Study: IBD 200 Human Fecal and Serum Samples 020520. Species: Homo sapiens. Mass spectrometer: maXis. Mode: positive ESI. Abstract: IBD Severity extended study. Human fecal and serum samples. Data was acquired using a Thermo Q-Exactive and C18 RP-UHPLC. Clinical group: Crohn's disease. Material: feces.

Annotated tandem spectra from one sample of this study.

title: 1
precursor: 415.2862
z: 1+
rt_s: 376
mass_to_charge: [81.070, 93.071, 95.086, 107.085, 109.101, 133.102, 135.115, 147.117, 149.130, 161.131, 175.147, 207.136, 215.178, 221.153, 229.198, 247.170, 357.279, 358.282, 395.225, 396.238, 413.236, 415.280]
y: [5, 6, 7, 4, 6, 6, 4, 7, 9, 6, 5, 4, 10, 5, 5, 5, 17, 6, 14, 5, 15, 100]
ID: [M+Na]+ of C24H40O4: ChenoDeoxyCholic acid, CC(CCC(=O)O)C1CCC2C3C(O)CC4CC(O)CCC4(C)C3CCC12C, or an isomer much like it.
Peak formulas, by exact mass: 415.280 C24H40NaO4+ precursor; 247.170 C16H23O2+; 147.117 C11H15+; 133.102 C10H13+; 109.101 C8H13+; 107.085 C8H11+; 95.086 C7H11+; 93.071 C7H9+; 81.070 C6H9+
Structure candidates for C24H40O4 [M+Na]+, most likely first: 30% Deoxycholic acid, CC(CCC(=O)O)C1CCC2C3CCC4CC(O)CCC4(C)C3CC(O)C12C; 6% ChenoDeoxyCholic acid, CC(CCC(=O)O)C1CCC2C3C(O)CC4CC(O)CCC4(C)C3CCC12C; 5% CC(CCC(=O)O)C1CCC2C3CCC4CC(O)CCC4(C)C3C(O)CC12C; 3% Hyodeoxycholic acid, CC(CCC(=O)O)C1CCC2C3CC(O)C4CC(O)CCC4(C)C3CCC12C; 56% something else

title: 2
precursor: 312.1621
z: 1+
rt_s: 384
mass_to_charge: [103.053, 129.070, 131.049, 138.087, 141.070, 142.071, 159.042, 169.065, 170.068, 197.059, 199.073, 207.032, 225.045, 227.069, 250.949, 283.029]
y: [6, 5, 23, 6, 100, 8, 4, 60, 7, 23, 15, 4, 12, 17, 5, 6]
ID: Ion formula C19H22NO3+; adduct and structure open.
Peak formulas, by exact mass: 227.069 C14H11O3+; 199.073 C13H11O2+; 197.059 C13H9O2+; 169.065 C12H9O+; 159.042 C10H7O2+; 141.070 C11H9+; 131.049 C9H7O+; 129.070 C10H9+; 103.053 C8H7+

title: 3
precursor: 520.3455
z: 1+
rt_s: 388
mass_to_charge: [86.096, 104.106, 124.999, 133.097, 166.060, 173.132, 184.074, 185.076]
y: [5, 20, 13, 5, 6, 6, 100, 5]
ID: Level 3: LPC 18:2 | C26H50NO7P | [M+H]+.
Peak formulas, by exact mass: 173.132 C13H17+; 124.999 C2H6O4P+; 104.106 C5H14NO+; 86.096 C5H12N+

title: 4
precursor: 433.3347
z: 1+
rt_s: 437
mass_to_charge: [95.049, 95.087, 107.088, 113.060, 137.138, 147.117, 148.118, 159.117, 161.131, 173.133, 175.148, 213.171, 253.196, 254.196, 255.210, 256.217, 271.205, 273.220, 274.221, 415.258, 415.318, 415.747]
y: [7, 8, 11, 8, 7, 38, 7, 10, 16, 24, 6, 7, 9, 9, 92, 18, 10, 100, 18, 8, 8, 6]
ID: C27H45O4+; most likely C27H44O4 as [M+H]+. No structure assigned.
Peak formulas, by exact mass: 415.318 C27H43O3+; 273.220 C19H29O+; 271.205 C19H27O+; 255.210 C19H27+; 175.148 C13H19+; 173.133 C13H17+; 161.131 C12H17+; 159.117 C12H15+; 147.117 C11H15+; 113.060 C6H9O2+; 95.087 C7H11+; 95.049 C6H7O+

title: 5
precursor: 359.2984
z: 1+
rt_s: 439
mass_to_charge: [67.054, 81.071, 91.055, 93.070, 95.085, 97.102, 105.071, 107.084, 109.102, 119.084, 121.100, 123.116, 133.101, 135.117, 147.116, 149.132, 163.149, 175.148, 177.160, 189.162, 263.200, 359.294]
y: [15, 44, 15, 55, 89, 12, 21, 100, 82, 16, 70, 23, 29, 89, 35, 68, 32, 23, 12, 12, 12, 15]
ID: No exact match. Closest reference: FA 18:4 ethyl ester ([M+H]+ 305.2475), shifted by +54.0470 (+C4H6). Formula C24H38O2, [M+H]+. The scaffold is a hypothesis.
Peak formulas, by exact mass: 359.294 C24H39O2+ precursor; 189.162 C14H21+; 175.148 C13H19+; 163.149 C12H19+; 149.132 C11H17+; 147.116 C11H15+; 135.117 C10H15+; 133.101 C10H13+; 123.116 C9H15+; 121.100 C9H13+; 119.084 C9H11+; 109.102 C8H13+; 107.084 C8H11+; 105.071 C8H9+; 97.102 C7H13+; 95.085 C7H11+; 93.070 C7H9+; 91.055 C7H7+; 81.071 C6H9+; 67.054 C5H7+

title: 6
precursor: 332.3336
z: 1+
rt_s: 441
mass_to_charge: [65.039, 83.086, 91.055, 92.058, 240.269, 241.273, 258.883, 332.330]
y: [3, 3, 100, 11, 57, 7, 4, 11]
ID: [M]+ of C23H42N: Benzyl-dimethyl-tetradecylammonium, CCCCCCCCCCCCCC[N+](C)(C)Cc1ccccc1, or an isomer much like it.
Peak formulas, by exact mass: 332.330 C23H42N+ precursor; 240.269 C16H34N+; 91.055 C7H7+
Structure candidates for C23H42N [M]+, most likely first: 95% Benzyl-dimethyl-tetradecylammonium, CCCCCCCCCCCCCC[N+](C)(C)Cc1ccccc1; 5% something else

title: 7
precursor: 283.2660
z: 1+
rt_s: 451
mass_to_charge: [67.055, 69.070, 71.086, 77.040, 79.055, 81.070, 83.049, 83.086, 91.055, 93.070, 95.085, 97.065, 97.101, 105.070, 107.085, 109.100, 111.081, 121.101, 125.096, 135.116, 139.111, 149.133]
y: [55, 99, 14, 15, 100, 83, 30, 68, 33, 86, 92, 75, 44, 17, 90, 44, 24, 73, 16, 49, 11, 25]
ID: Tentative: FA 18:1 (C18H34O2, [M+H]+). The chain is known only by its carbons and double bonds.
Peak formulas, by exact mass: 149.133 C11H17+; 139.111 C9H15O+; 135.116 C10H15+; 125.096 C8H13O+; 121.101 C9H13+; 111.081 C7H11O+; 109.100 C8H13+; 107.085 C8H11+; 97.101 C7H13+; 97.065 C6H9O+; 95.085 C7H11+; 93.070 C7H9+; 91.055 C7H7+; 83.086 C6H11+; 83.049 C5H7O+; 81.070 C6H9+; 79.055 C6H7+; 77.040 C6H5+; 71.086 C5H11+; 69.070 C5H9+; 67.055 C5H7+
